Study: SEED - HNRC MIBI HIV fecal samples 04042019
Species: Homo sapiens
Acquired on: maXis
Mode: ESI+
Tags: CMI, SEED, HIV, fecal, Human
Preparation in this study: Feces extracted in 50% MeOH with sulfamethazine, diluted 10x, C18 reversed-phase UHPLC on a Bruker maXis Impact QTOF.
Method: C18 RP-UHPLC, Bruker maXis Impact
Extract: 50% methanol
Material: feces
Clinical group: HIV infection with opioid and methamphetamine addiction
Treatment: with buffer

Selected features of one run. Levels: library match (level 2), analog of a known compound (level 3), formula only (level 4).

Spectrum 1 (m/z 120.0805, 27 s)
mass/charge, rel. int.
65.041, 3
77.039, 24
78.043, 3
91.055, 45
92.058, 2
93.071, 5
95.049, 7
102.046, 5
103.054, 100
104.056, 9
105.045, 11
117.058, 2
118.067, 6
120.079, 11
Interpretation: Composition C8H10N+; not identified further. Estimated probability 1.00.
Annotated peaks: m/z 120.079 C8H10N+ (precursor) | m/z 103.054 C8H7+ (NH3 lost) | m/z 91.055 C7H7+ (CH3N lost) | m/z 77.039 C6H5+ (C2H5N lost)

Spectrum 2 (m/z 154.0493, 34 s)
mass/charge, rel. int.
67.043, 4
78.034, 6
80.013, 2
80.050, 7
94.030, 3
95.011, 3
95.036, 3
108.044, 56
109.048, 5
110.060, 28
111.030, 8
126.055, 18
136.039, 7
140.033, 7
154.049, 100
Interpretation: C7H8NO3+; most likely C7H7NO3 as [M+H]+. No structure assigned. Class: Pyridines and derivatives. Estimated probability 1.00.
Annotated peaks: m/z 154.049 C7H8NO3+ (precursor) | m/z 140.033 C6H6NO3+ (CH2 lost) | m/z 136.039 C7H6NO2+ (H2O lost) | m/z 126.055 C6H8NO2+ (CO lost) | m/z 111.030 C5H5NO2+• | m/z 110.060 C6H8NO+ (CO2 lost) | m/z 108.044 C6H6NO+ (CH2O2 lost) | m/z 78.034 C5H4N+ (C2H4O3 lost)
Candidates for C7H7NO3 [M+H]+, with the chance of each: 1-Methyl-6-oxo-1,6-dihydropyridine-3-carboxylic acid, Cn1cc(C(=O)O)ccc1=O (0.19) | other (0.81)

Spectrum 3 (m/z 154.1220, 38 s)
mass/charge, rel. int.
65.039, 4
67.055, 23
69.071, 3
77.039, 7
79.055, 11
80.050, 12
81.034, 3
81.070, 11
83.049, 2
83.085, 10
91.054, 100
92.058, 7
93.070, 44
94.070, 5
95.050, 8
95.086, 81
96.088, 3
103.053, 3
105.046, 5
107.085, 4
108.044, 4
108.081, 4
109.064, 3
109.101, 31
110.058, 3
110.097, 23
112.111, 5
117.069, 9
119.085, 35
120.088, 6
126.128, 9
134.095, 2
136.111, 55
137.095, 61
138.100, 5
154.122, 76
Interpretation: Composition C9H16NO+; not identified further. Estimated probability 1.00.
Annotated peaks: m/z 154.122 C9H16NO+ (precursor) | m/z 137.095 C9H13O+ (NH3 lost) | m/z 136.111 C9H14N+ (H2O lost) | m/z 126.128 C8H16N+ (CO lost) | m/z 119.085 C9H11+ (H2O + NH3 lost) | m/z 112.111 C7H14N+ (C2H2O lost) | m/z 110.097 C7H12N+ (C2H4O lost) | m/z 109.101 C8H13+ (CH3NO lost) | m/z 108.081 C7H10N+ (C2H6O lost) | m/z 107.085 C8H11+ (CH5NO lost) | m/z 95.086 C7H11+ (C2H5NO lost) | m/z 95.050 C6H7O+ (C3H9N lost) | m/z 93.070 C7H9+ (C2H7NO lost) | m/z 91.054 C7H7+ (C2H9NO lost) | m/z 83.085 C6H11+ (C3H5NO lost) | m/z 81.070 C6H9+ (C3H7NO lost) | m/z 80.050 C5H6N+ (C4H10O lost) | m/z 79.055 C6H7+ (C3H9NO lost) | m/z 77.039 C6H5+ (C3H11NO lost) | m/z 67.055 C5H7+ (C4H9NO lost) | m/z 65.039 C5H5+ (C4H11NO lost)

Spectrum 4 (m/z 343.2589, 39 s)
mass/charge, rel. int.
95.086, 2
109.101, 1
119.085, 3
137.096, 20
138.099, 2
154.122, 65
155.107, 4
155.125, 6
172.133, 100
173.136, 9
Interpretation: Composition C18H35N2O4+; not identified further. Class: Carboxylic acids and derivatives. Estimated probability 1.00.
Annotated peaks: m/z 172.133 C9H18NO2+ | m/z 154.122 C9H16NO+ | m/z 137.096 C9H13O+

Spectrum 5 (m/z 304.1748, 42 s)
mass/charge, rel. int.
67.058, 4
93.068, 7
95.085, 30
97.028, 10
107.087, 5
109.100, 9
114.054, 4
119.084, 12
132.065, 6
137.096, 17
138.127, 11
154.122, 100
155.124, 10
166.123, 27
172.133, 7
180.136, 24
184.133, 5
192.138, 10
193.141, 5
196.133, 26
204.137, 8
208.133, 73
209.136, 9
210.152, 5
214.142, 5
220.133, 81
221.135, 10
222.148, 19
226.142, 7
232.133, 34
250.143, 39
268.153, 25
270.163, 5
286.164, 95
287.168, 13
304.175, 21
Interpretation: C14H26NO6+; most likely C14H25NO6 as [M+H]+. No structure assigned. Estimated probability 0.91.
Annotated peaks: m/z 304.175 C14H26NO6+ (precursor) | m/z 286.164 C14H24NO5+ (H2O lost) | m/z 268.153 C14H22NO4+ (2 H2O lost) | m/z 250.143 C14H20NO3+ (3 H2O lost) | m/z 232.133 C14H18NO2+ (H8O4 lost) | m/z 222.148 C13H20NO2+ (CH6O4 lost) | m/z 220.133 C13H18NO2+ (CH8O4 lost) | m/z 214.142 C11H20NO3+ (C3H6O3 lost) | m/z 208.133 C12H18NO2+ (C2H8O4 lost) | m/z 196.133 C11H18NO2+ | m/z 192.138 C12H18NO+ | m/z 184.133 C10H18NO2+ | m/z 172.133 C9H18NO2+ | m/z 166.123 C10H16NO+ | m/z 154.122 C9H16NO+ | m/z 138.127 C9H16N+ | m/z 137.096 C9H13O+ | m/z 132.065 C5H10NO3+ | m/z 119.084 C9H11+ | m/z 114.054 C5H8NO2+ | m/z 97.028 C5H5O2+ | m/z 95.085 C7H11+
Candidates for C14H25NO6 [M+H]+, with the chance of each: O=C(O)CC1(CNCC2(O)OCC(O)C2O)CCCCC1 (in silico) (0.14) | CC(C)CC1CC(=O)N(CC2(O)OCC(O)C(O)C2O)C1 (0.03) | other (0.83)

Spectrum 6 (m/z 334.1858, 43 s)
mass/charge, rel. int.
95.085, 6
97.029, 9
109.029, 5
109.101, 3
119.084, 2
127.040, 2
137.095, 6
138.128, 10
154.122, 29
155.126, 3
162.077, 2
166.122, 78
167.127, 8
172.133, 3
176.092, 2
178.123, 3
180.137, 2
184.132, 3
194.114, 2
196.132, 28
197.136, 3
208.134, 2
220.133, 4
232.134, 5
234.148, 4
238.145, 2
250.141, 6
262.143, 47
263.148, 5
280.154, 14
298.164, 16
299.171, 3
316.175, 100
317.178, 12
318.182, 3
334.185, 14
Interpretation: C15H28NO7+; most likely C15H27NO7 as [M+H]+. No structure assigned. Estimated probability 0.91.
Annotated peaks: m/z 334.185 C15H28NO7+ (precursor) | m/z 316.175 C15H26NO6+ (H2O lost) | m/z 298.164 C15H24NO5+ (2 H2O lost) | m/z 280.154 C15H22NO4+ (3 H2O lost) | m/z 262.143 C15H20NO3+ (H8O4 lost) | m/z 232.134 C14H18NO2+ | m/z 196.132 C11H18NO2+ | m/z 166.122 C10H16NO+ | m/z 154.122 C9H16NO+ | m/z 138.128 C9H16N+ | m/z 109.029 C6H5O2+ | m/z 97.029 C5H5O2+ | m/z 95.085 C7H11+

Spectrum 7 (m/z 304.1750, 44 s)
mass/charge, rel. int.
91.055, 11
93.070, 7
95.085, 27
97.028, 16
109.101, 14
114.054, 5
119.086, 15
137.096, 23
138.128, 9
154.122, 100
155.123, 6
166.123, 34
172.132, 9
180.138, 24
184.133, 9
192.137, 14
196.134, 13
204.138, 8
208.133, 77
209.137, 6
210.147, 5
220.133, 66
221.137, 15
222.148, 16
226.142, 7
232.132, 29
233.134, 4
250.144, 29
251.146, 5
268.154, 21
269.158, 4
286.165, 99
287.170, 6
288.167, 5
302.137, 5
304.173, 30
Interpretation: C14H26NO6+; most likely C14H25NO6 as [M+H]+. No structure assigned. Estimated probability 0.91.
Annotated peaks: m/z 304.173 C14H26NO6+ (precursor) | m/z 286.165 C14H24NO5+ (H2O lost) | m/z 268.154 C14H22NO4+ (2 H2O lost) | m/z 250.144 C14H20NO3+ (3 H2O lost) | m/z 232.132 C14H18NO2+ (H8O4 lost) | m/z 222.148 C13H20NO2+ (CH6O4 lost) | m/z 220.133 C13H18NO2+ (CH8O4 lost) | m/z 208.133 C12H18NO2+ (C2H8O4 lost) | m/z 204.138 C13H18NO+ | m/z 192.137 C12H18NO+ | m/z 184.133 C10H18NO2+ | m/z 180.138 C11H18NO+ | m/z 172.132 C9H18NO2+ | m/z 166.123 C10H16NO+ | m/z 154.122 C9H16NO+ | m/z 138.128 C9H16N+ | m/z 137.096 C9H13O+ | m/z 119.086 C9H11+ | m/z 114.054 C5H8NO2+ | m/z 109.101 C8H13+ | m/z 97.028 C5H5O2+ | m/z 95.085 C7H11+ | m/z 93.070 C7H9+ | m/z 91.055 C7H7+
Candidates for C14H25NO6 [M+H]+, with the chance of each: O=C(O)CC1(CNCC2(O)OCC(O)C2O)CCCCC1 (in silico) (0.14) | CC(C)CC1CC(=O)N(CC2(O)OCC(O)C(O)C2O)C1 (0.03) | other (0.83)

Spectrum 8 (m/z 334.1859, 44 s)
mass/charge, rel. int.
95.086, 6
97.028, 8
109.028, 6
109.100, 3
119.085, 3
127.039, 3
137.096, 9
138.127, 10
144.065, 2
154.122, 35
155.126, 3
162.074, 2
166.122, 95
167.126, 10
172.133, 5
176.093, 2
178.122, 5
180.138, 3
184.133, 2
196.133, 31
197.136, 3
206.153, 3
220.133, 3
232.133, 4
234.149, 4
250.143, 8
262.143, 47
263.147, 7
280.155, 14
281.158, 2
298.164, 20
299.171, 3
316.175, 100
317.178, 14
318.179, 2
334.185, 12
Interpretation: C15H28NO7+; most likely C15H27NO7 as [M+H]+. No structure assigned. Estimated probability 0.91.
Annotated peaks: m/z 334.185 C15H28NO7+ (precursor) | m/z 316.175 C15H26NO6+ (H2O lost) | m/z 298.164 C15H24NO5+ (2 H2O lost) | m/z 280.155 C15H22NO4+ (3 H2O lost) | m/z 262.143 C15H20NO3+ (H8O4 lost) | m/z 250.143 C14H20NO3+ (CH8O4 lost) | m/z 234.149 C14H20NO2+ | m/z 232.133 C14H18NO2+ | m/z 196.133 C11H18NO2+ | m/z 178.122 C11H16NO+ | m/z 172.133 C9H18NO2+ | m/z 166.122 C10H16NO+ | m/z 154.122 C9H16NO+ | m/z 138.127 C9H16N+ | m/z 137.096 C9H13O+ | m/z 109.028 C6H5O2+ | m/z 97.028 C5H5O2+ | m/z 95.086 C7H11+

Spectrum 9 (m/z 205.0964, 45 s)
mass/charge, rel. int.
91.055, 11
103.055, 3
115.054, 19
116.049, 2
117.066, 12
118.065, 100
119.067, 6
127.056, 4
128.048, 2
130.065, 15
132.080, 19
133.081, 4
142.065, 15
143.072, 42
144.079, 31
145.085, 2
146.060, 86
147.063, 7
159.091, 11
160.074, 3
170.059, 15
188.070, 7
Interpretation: Neutral formula C11H12N2O2 ([M+H]+); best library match Tryptophan, SMILES NC(Cc1c[nH]c2ccccc12)C(=O)O. Belongs to Organoheterocyclic compounds / Indoles and derivatives.
Annotated peaks: m/z 188.070 C11H10NO2+ (NH3 lost) | m/z 170.059 C11H8NO+ (H2O + NH3 lost) | m/z 159.091 C10H11N2+ tryptophan immonium | m/z 146.060 C9H8NO+ (C2H5NO lost) | m/z 143.072 C10H9N+• | m/z 142.065 C10H8N+ (CH5NO2 lost) | m/z 132.080 C9H10N+ (piece *Cc1c[nH]c2ccccc12) | m/z 130.065 C9H8N+ indolylmethyl (quinolinium) | m/z 118.065 C8H8N+ (piece *c1c[nH]c2ccccc12) | m/z 117.066 C4H9N2O2+ (C7H4 lost) | m/z 115.054 C9H7+ (C2H6N2O2 lost) | m/z 91.055 C7H7+

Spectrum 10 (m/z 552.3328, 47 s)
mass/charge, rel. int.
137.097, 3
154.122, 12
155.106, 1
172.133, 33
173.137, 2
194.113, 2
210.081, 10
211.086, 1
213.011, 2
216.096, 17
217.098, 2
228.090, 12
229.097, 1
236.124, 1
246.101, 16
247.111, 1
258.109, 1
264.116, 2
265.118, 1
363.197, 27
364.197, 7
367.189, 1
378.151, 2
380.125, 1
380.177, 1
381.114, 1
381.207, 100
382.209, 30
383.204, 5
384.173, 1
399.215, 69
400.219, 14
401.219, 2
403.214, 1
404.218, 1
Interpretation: No annotation.

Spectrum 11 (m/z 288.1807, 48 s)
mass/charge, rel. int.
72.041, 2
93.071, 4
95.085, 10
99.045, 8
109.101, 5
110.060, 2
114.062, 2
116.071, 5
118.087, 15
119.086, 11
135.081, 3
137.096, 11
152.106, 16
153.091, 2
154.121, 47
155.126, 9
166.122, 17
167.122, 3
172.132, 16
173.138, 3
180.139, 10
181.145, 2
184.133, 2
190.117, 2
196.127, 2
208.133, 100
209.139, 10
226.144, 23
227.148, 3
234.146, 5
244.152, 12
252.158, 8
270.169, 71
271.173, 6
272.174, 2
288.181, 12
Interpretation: C14H26NO5+; most likely C14H25NO5 as [M+H]+. No structure assigned. Estimated probability 0.97.
Annotated peaks: m/z 288.181 C14H26NO5+ (precursor) | m/z 270.169 C14H24NO4+ (H2O lost) | m/z 226.144 C12H20NO3+ (C2H6O2 lost) | m/z 208.133 C12H18NO2+ (C2H8O3 lost) | m/z 180.139 C11H18NO+ | m/z 172.132 C9H18NO2+ | m/z 166.122 C10H16NO+ | m/z 152.106 C9H14NO+ | m/z 137.096 C9H13O+ | m/z 119.086 C9H11+ | m/z 116.071 C5H10NO2+ | m/z 109.101 C8H13+ | m/z 99.045 C5H7O2+ | m/z 95.085 C7H11+

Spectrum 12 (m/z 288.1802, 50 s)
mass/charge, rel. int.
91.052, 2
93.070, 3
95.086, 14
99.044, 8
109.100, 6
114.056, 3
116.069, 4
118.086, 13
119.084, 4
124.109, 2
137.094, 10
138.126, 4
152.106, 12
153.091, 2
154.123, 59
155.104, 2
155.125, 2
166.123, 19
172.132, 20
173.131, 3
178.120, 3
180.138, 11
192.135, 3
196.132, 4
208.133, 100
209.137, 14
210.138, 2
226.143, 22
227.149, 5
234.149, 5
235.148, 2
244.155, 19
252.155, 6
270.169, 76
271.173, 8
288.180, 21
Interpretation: C14H26NO5+; most likely C14H25NO5 as [M+H]+. No structure assigned. Estimated probability 0.97.
Annotated peaks: m/z 288.180 C14H26NO5+ (precursor) | m/z 270.169 C14H24NO4+ (H2O lost) | m/z 244.155 C12H22NO4+ (C2H4O lost) | m/z 234.149 C14H20NO2+ (3 H2O lost) | m/z 226.143 C12H20NO3+ (C2H6O2 lost) | m/z 208.133 C12H18NO2+ (C2H8O3 lost) | m/z 180.138 C11H18NO+ | m/z 166.123 C10H16NO+ | m/z 154.123 C9H16NO+ | m/z 152.106 C9H14NO+ | m/z 118.086 C5H12NO2+ | m/z 109.100 C8H13+ | m/z 99.044 C5H7O2+ | m/z 95.086 C7H11+

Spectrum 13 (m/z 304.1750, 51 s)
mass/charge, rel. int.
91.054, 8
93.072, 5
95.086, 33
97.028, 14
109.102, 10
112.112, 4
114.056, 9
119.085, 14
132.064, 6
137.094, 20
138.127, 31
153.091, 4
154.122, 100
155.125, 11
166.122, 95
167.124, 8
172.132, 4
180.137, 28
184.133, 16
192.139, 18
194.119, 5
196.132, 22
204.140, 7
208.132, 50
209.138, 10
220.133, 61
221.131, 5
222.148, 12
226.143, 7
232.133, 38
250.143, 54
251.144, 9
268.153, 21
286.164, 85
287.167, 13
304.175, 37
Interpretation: C14H26NO6+; most likely C14H25NO6 as [M+H]+. No structure assigned. Estimated probability 0.94.
Annotated peaks: m/z 304.175 C14H26NO6+ (precursor) | m/z 286.164 C14H24NO5+ (H2O lost) | m/z 268.153 C14H22NO4+ (2 H2O lost) | m/z 250.143 C14H20NO3+ (3 H2O lost) | m/z 232.133 C14H18NO2+ (H8O4 lost) | m/z 226.143 C12H20NO3+ (C2H6O3 lost) | m/z 222.148 C13H20NO2+ (CH6O4 lost) | m/z 220.133 C13H18NO2+ (CH8O4 lost) | m/z 208.132 C12H18NO2+ (C2H8O4 lost) | m/z 192.139 C12H18NO+ | m/z 184.133 C10H18NO2+ | m/z 180.137 C11H18NO+ | m/z 166.122 C10H16NO+ | m/z 154.122 C9H16NO+ | m/z 138.127 C9H16N+ | m/z 119.085 C9H11+ | m/z 109.102 C8H13+ | m/z 97.028 C5H5O2+ | m/z 95.086 C7H11+ | m/z 91.054 C7H7+
Candidates for C14H25NO6 [M+H]+, with the chance of each: O=C(O)CC1(CNCC2(O)OCC(O)C2O)CCCCC1 (in silico) (0.14) | CC(C)CC1CC(=O)N(CC2(O)OCC(O)C(O)C2O)C1 (0.03) | other (0.83)

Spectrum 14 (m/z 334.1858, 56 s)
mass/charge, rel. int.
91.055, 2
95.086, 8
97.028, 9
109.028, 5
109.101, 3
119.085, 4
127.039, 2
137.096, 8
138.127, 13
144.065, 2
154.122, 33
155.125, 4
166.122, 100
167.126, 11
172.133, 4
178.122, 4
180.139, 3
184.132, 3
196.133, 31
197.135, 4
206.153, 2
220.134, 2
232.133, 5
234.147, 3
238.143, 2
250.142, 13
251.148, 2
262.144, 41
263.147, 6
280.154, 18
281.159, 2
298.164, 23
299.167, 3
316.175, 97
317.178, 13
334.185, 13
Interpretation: C15H28NO7+; most likely C15H27NO7 as [M+H]+. No structure assigned. Estimated probability 0.91.
Annotated peaks: m/z 334.185 C15H28NO7+ (precursor) | m/z 316.175 C15H26NO6+ (H2O lost) | m/z 298.164 C15H24NO5+ (2 H2O lost) | m/z 280.154 C15H22NO4+ (3 H2O lost) | m/z 262.144 C15H20NO3+ (H8O4 lost) | m/z 250.142 C14H20NO3+ (CH8O4 lost) | m/z 232.133 C14H18NO2+ | m/z 196.133 C11H18NO2+ | m/z 166.122 C10H16NO+ | m/z 154.122 C9H16NO+ | m/z 138.127 C9H16N+ | m/z 137.096 C9H13O+ | m/z 109.028 C6H5O2+ | m/z 97.028 C5H5O2+ | m/z 95.086 C7H11+

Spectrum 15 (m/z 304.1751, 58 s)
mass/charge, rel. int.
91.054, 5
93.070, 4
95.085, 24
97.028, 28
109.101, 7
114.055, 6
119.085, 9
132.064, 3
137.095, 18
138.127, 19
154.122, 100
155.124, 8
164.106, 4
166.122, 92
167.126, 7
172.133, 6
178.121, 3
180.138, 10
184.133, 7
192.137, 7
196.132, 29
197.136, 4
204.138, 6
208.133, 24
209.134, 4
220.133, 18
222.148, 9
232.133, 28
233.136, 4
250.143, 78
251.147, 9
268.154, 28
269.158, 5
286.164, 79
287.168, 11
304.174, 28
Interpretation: C14H26NO6+; most likely C14H25NO6 as [M+H]+. No structure assigned. Estimated probability 0.97.
Annotated peaks: m/z 304.174 C14H26NO6+ (precursor) | m/z 286.164 C14H24NO5+ (H2O lost) | m/z 268.154 C14H22NO4+ (2 H2O lost) | m/z 250.143 C14H20NO3+ (3 H2O lost) | m/z 232.133 C14H18NO2+ (H8O4 lost) | m/z 222.148 C13H20NO2+ (CH6O4 lost) | m/z 220.133 C13H18NO2+ (CH8O4 lost) | m/z 208.133 C12H18NO2+ (C2H8O4 lost) | m/z 204.138 C13H18NO+ | m/z 196.132 C11H18NO2+ | m/z 192.137 C12H18NO+ | m/z 184.133 C10H18NO2+ | m/z 180.138 C11H18NO+ | m/z 172.133 C9H18NO2+ | m/z 166.122 C10H16NO+ | m/z 164.106 C10H14NO+ | m/z 154.122 C9H16NO+ | m/z 138.127 C9H16N+ | m/z 137.095 C9H13O+ | m/z 119.085 C9H11+ | m/z 114.055 C5H8NO2+ | m/z 109.101 C8H13+ | m/z 97.028 C5H5O2+ | m/z 95.085 C7H11+ | m/z 93.070 C7H9+ | m/z 91.054 C7H7+
Candidates for C14H25NO6 [M+H]+, with the chance of each: O=C(O)CC1(CNCC2(O)OCC(O)C2O)CCCCC1 (in silico) (0.14) | CC(C)CC1CC(=O)N(CC2(O)OCC(O)C(O)C2O)C1 (0.03) | other (0.83)

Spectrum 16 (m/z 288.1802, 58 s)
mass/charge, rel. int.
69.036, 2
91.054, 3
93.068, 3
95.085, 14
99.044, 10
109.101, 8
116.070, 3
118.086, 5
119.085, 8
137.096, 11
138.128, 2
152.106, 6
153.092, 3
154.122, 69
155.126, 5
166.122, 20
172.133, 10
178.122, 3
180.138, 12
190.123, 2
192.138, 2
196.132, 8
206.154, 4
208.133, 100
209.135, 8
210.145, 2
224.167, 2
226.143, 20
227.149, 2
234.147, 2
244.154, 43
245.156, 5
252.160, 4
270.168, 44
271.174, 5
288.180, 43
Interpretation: C14H26NO5+; most likely C14H25NO5 as [M+H]+. No structure assigned. Estimated probability 0.97.
Annotated peaks: m/z 288.180 C14H26NO5+ (precursor) | m/z 270.168 C14H24NO4+ (H2O lost) | m/z 244.154 C12H22NO4+ (C2H4O lost) | m/z 226.143 C12H20NO3+ (C2H6O2 lost) | m/z 208.133 C12H18NO2+ (C2H8O3 lost) | m/z 206.154 C13H20NO+ (CH6O4 lost) | m/z 196.132 C11H18NO2+ (C3H8O3 lost) | m/z 180.138 C11H18NO+ | m/z 172.133 C9H18NO2+ | m/z 166.122 C10H16NO+ | m/z 154.122 C9H16NO+ | m/z 152.106 C9H14NO+ | m/z 137.096 C9H13O+ | m/z 119.085 C9H11+ | m/z 118.086 C5H12NO2+ | m/z 109.101 C8H13+ | m/z 99.044 C5H7O2+ | m/z 95.085 C7H11+

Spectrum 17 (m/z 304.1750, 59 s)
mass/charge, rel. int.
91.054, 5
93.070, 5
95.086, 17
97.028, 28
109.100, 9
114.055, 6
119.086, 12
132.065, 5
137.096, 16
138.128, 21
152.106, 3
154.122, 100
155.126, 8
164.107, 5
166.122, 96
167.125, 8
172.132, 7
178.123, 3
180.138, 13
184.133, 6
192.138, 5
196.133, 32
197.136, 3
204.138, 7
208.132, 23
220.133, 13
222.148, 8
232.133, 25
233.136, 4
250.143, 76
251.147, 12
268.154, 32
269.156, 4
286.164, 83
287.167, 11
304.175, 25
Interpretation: C14H26NO6+; most likely C14H25NO6 as [M+H]+. No structure assigned. Estimated probability 0.97.
Annotated peaks: m/z 304.175 C14H26NO6+ (precursor) | m/z 286.164 C14H24NO5+ (H2O lost) | m/z 268.154 C14H22NO4+ (2 H2O lost) | m/z 250.143 C14H20NO3+ (3 H2O lost) | m/z 232.133 C14H18NO2+ (H8O4 lost) | m/z 222.148 C13H20NO2+ (CH6O4 lost) | m/z 220.133 C13H18NO2+ (CH8O4 lost) | m/z 208.132 C12H18NO2+ (C2H8O4 lost) | m/z 204.138 C13H18NO+ | m/z 196.133 C11H18NO2+ | m/z 192.138 C12H18NO+ | m/z 184.133 C10H18NO2+ | m/z 180.138 C11H18NO+ | m/z 172.132 C9H18NO2+ | m/z 166.122 C10H16NO+ | m/z 164.107 C10H14NO+ | m/z 154.122 C9H16NO+ | m/z 138.128 C9H16N+ | m/z 137.096 C9H13O+ | m/z 132.065 C5H10NO3+ | m/z 119.086 C9H11+ | m/z 114.055 C5H8NO2+ | m/z 109.100 C8H13+ | m/z 97.028 C5H5O2+ | m/z 95.086 C7H11+ | m/z 93.070 C7H9+ | m/z 91.054 C7H7+
Candidates for C14H25NO6 [M+H]+, with the chance of each: O=C(O)CC1(CNCC2(O)OCC(O)C2O)CCCCC1 (in silico) (0.14) | CC(C)CC1CC(=O)N(CC2(O)OCC(O)C(O)C2O)C1 (0.03) | other (0.83)

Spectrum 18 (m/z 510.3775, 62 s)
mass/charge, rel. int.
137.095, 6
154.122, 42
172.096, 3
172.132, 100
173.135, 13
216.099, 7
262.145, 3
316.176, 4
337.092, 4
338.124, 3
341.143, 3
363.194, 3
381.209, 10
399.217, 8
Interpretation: Unknown.
